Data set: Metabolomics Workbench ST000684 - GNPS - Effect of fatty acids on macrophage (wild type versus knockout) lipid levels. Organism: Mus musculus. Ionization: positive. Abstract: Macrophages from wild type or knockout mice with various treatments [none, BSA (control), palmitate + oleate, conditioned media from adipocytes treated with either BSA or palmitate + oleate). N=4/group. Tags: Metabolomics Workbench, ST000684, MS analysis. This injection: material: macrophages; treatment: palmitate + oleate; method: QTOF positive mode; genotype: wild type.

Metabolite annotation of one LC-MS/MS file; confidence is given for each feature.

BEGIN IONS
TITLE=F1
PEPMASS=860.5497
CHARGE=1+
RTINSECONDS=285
361.276 97 C23H37O3+
385.275 86 C25H37O3+
784.576 4
800.487 5 C45H71NO9P+ loss of C3H8O
802.608 13
807.490 5
825.482 6
825.511 4 C48H74O9P+ loss of H2O + NH3
843.520 44 C48H76O10P+ loss of NH3
860.544 100 precursor
END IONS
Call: Ion formula probably C48H79NO10P+.

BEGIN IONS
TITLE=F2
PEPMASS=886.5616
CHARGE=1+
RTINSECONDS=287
385.275 83 C25H37O3+
387.291 100 C25H39O3+
851.527 11 C50H76O9P+ loss of H2O + NH3
869.536 37 C50H78O10P+ loss of NH3
886.562 53 precursor
END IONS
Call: Likely formula C50H77O10P ([M+NH4]+, ion C50H81NO10P+). Likely class: Glycerophospholipids.

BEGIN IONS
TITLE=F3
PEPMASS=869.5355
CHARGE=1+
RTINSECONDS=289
385.275 31 C25H37O3+
387.289 38 C25H39O3+
697.518 2
851.534 7
869.546 100
END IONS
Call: Ion formula probably C50H78O10P+.

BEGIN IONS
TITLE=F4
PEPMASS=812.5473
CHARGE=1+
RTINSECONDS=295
311.259 4 C19H35O3+
313.276 4
337.275 7 C21H37O3+
339.291 84 C21H39O3+
359.259 55 C23H35O3+
361.276 6
385.269 5 C18H42O6P+
623.516 4 C38H72O4P+ loss of C6H7NO6
627.538 8 C41H71O4+ loss of C3H8NO6P
777.509 12 C44H74O9P+ loss of H2O + NH3
794.598 5
795.514 40 C44H76O10P+ loss of NH3
812.549 100 precursor
END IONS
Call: Ion formula probably C44H79NO10P+.

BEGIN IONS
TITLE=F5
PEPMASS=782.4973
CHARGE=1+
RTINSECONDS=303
313.274 9 C19H37O3+
597.488 100
623.505 11 C41H67O4+ loss of CH6NO6P
638.453 7 C36H65NO6P+ loss of C6H8O4
641.516 25 C41H69O5+ loss of CH4NO5P
697.526 23
764.527 13
END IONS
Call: [M+H]+ of PS 36:5, C42H72NO10P (rule-based lipid annotation).

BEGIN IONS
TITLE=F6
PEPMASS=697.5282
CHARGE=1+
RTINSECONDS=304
514.462 17
638.454 28 C34H66NNaO6P+ loss of C3H9N
697.527 100 precursor
END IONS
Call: [M+Na]+ of SM 32:1;O2, C37H75N2O6P.

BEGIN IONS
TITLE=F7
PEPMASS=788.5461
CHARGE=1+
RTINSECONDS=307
184.073 24 C5H15NO4P+
313.274 100 C19H37O3+
335.256 30 C21H35O3+
337.280 7
339.290 42 C21H39O3+
361.275 66 C23H37O3+
599.504 58 C39H67O4+ loss of C3H12NO6P
603.536 19 C39H71O4+ loss of C3H8NO6P
647.516 9 C40H72O4P+ loss of C2H7NO6
753.513 17
770.601 23
771.518 64 C42H76O10P+ loss of NH3
END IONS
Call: Composition C42H79NO10P+; not identified further. Likely class: Glycerophospholipids.

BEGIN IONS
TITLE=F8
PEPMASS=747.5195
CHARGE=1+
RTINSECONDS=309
311.257 87 C19H35O3+
339.290 100 C21H39O3+
575.503 5 C37H67O4+ loss of C3H9O6P
729.506 9 C40H74O9P+ loss of H2O
747.519 59 precursor
END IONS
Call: Likely formula C40H75O10P ([M+H]+, ion C40H76O10P+). Likely class: Glycerophospholipids.

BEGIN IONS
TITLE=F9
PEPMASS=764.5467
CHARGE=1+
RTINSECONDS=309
311.259 88 C19H35O3+
339.290 100 C21H39O3+
575.502 6 C37H67O4+ loss of C3H12NO6P
729.506 12 C40H74O9P+ loss of H2O + NH3
747.521 38 C40H76O10P+ loss of NH3
764.546 38 precursor
END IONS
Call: Ion formula probably C40H79NO10P+.

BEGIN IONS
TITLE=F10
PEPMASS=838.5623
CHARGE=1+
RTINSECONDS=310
339.289 100 C21H39O3+
385.273 91
649.522 8
803.524 17 C46H76O9P+ loss of H2O + NH3
821.534 31 C46H78O10P+ loss of NH3
838.561 22 precursor
END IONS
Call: Ion formula probably C46H81NO10P+.

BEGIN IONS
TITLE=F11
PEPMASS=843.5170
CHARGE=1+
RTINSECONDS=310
339.290 3 C21H39O3+
385.273 2
407.258 5
459.249 10
505.234 23
843.517 100 precursor
END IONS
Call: Likely formula C46H77O10P ([M+Na]+, ion C46H77NaO10P+). Likely class: Glycerophospholipids.

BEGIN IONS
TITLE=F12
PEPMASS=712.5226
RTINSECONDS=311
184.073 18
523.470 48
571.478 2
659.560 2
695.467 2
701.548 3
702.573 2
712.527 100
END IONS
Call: Unknown.

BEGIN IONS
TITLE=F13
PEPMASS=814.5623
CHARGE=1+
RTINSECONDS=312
313.275 15 C19H37O3+
339.290 100 C21H39O3+
361.275 71 C23H37O3+
387.288 14 C25H39O3+
625.519 5
779.519 13 C44H76O9P+ loss of H2O + NH3
797.533 41 C44H78O10P+ loss of NH3
814.562 50 precursor
END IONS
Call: Likely formula C44H77O10P ([M+NH4]+, ion C44H81NO10P+). Likely class: Glycerophospholipids.

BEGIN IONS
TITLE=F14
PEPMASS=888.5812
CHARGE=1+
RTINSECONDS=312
385.275 69 C25H37O3+
387.290 37 C25H39O3+
389.305 100 C25H41O3+
611.511 6
699.530 7
798.565 7
811.492 5 C47H72O9P+ loss of C3H11NO
830.582 5
853.538 12 C50H78O9P+ loss of H2O + NH3
870.643 4
871.556 48
888.580 73 precursor
END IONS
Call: Composition C50H83NO10P+; not identified further.

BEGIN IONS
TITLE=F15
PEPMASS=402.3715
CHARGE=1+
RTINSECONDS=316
135.116 5 C10H15+
147.115 7
161.130 5
203.179 6 C15H23+ loss of C12H25NO
215.179 4 C16H23+ loss of C11H25NO
285.260 8
367.337 100 C27H43+ loss of H2O + NH3
385.350 36
402.374 21 precursor
END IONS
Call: Composition C27H48NO+; not identified further. Likely class: Steroids and steroid derivatives.

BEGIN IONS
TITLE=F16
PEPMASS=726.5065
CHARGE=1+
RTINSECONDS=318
146.981 2 C2H5NaO4P+
184.073 1
521.467 4
543.438 10
667.431 14 C35H65NaO8P+ loss of C3H9N
724.188 1
726.508 100 precursor
END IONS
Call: [M+Na]+ of PC 30:1, C38H74NO8P.

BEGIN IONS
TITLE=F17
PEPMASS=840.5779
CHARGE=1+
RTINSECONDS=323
339.291 100 C21H39O3+
387.291 88 C25H39O3+
651.537 5
805.541 12 C46H78O9P+ loss of H2O + NH3
823.551 35 C46H80O10P+ loss of NH3
840.580 37 precursor
END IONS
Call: Likely formula C46H79O10P ([M+NH4]+, ion C46H83NO10P+). Likely class: Glycerophospholipids.

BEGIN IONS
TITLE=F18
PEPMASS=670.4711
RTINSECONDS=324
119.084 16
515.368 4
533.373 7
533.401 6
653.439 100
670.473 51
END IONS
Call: No annotation.

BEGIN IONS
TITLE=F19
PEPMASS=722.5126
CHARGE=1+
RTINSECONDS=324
184.072 100 C5H15NO4P+
185.075 16
361.271 10
362.246 25
537.483 15
537.504 6 C38H65O+ loss of C3H8NO6P
END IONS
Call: Composition C41H73NO7P+; not identified further. Likely class: Glycerophospholipids.

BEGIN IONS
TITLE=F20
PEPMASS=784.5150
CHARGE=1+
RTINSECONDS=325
313.275 11 C19H37O3+
599.504 100 C39H67O4+ loss of C3H8NO6P
784.514 49 precursor
END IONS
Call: Composition C42H75NO10P+; not identified further.

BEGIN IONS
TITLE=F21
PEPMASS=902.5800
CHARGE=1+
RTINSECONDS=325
339.290 9 C21H39O3+
625.518 100
626.524 16
885.551 19 C47H82O13P+ loss of NH3
902.578 15 precursor
END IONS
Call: Lipid: PI 38:5 (C47H81O13P, [M+NH4]+).

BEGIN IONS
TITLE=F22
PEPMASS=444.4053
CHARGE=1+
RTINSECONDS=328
121.100 5 C9H13+
139.113 12 C9H15O+
185.117 77 C10H17O3+
203.130 5
297.244 9
315.253 16 C18H35O4+ loss of C8H19N
377.341 8 C25H45O2+ loss of CH9NO2
427.379 100 C26H51O4+ loss of NH3
444.405 21 precursor
END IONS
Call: Composition C26H54NO4+; not identified further. Likely class: Fatty Acyls.

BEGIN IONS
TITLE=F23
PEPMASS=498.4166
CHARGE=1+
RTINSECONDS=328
137.094 5
165.090 72 C10H13O2+
193.087 20 C11H13O3+
211.095 30 C11H15O4+
463.378 100 C29H51O4+ loss of H2O + NH3
498.416 55 precursor
END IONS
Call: Likely formula C29H52O5 ([M+NH4]+, ion C29H56NO5+).

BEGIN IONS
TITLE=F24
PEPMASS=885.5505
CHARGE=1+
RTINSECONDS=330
339.291 9 C21H39O3+
625.521 100 C41H69O4+
827.617 6
885.562 43
END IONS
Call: Likely formula C47H81O13P ([M+H]+, ion C47H82O13P+). Likely class: Glycerophospholipids.

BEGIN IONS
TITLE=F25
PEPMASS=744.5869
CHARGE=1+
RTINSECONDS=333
184.073 72 C5H15NO4P+
308.295 100 C20H38NO+
339.291 96
603.537 13 C39H71O4+ loss of C3H12NO3P
726.545 21
END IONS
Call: [M+H]+ of PC O-34:2, C42H82NO7P (rule-based lipid annotation).

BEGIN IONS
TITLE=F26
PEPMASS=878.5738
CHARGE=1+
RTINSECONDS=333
184.073 11 C5H15NO4P+
601.520 31 C39H69O4+
861.553 4 C45H82O13P+ loss of NH3
878.572 100 precursor
END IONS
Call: Composition C45H85NO13P+; not identified further. Likely class: Glycerophospholipids.

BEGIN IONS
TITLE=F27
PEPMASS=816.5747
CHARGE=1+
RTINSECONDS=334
184.073 6
313.274 25 C19H37O3+
339.290 92 C21H39O3+
363.291 84 C23H39O3+
389.306 26 C25H41O3+
625.520 9
626.524 7 C37H73NO4P+ loss of C7H10O6
627.529 58
758.565 17 C42H81NO8P+ loss of C2H2O2
763.536 4
781.538 14 C44H78O9P+ loss of H2O + NH3
799.552 48 C44H80O10P+ loss of NH3
816.582 100 precursor
END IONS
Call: phosphatidylglycerol (or its isomer BMP); PG 38:4; C44H79O10P; [M+NH4]+.

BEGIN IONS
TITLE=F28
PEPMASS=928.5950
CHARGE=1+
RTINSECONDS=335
651.536 100
870.609 16
911.569 15 C49H84O13P+ loss of NH3
928.594 48 precursor
END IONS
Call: [M+NH4]+ of PI 40:6, C49H83O13P (rule-based lipid annotation).

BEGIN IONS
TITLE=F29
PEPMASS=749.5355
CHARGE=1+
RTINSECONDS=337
313.275 100 C19H37O3+
339.290 93 C21H39O3+
564.511 19
577.524 6
731.522 6 C40H76O9P+ loss of H2O
749.533 70 precursor
END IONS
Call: Likely formula C40H77O10P ([M+H]+, ion C40H78O10P+). Likely class: Glycerophospholipids.

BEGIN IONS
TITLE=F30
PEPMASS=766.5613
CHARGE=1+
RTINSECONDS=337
313.275 100 C19H37O3+
339.290 94 C21H39O3+
577.515 7
713.512 5 C40H74O8P+ loss of 2 H2O + NH3
731.524 13 C40H76O9P+ loss of H2O + NH3
748.531 4
749.537 39 C40H78O10P+ loss of NH3
766.558 45 precursor
END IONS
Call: Likely formula C40H77O10P ([M+NH4]+, ion C40H81NO10P+). Likely class: Glycerophospholipids.

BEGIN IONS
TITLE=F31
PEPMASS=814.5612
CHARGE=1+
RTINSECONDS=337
184.073 41 C5H15NO4P+
339.291 5 C21H39O3+
625.520 78
756.557 100
797.541 7
END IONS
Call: Composition C44H81NO10P+; not identified further. Likely class: Glycerophospholipids.

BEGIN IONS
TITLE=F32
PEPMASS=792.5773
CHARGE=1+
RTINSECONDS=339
339.289 100 C21H39O3+
603.536 15 C39H71O4+ loss of C3H12NO6P
739.529 6 C42H76O8P+ loss of 2 H2O + NH3
757.538 15 C42H78O9P+ loss of H2O + NH3
775.548 20 C42H80O10P+ loss of NH3
792.571 20 precursor
END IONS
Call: Likely formula C42H79O10P ([M+NH4]+, ion C42H83NO10P+). Likely class: Glycerophospholipids.

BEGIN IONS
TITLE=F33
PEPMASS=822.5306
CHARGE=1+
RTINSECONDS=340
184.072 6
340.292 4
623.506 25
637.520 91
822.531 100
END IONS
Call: [M+H]+ of PS 39:6, C45H76NO10P (rule-based lipid annotation).
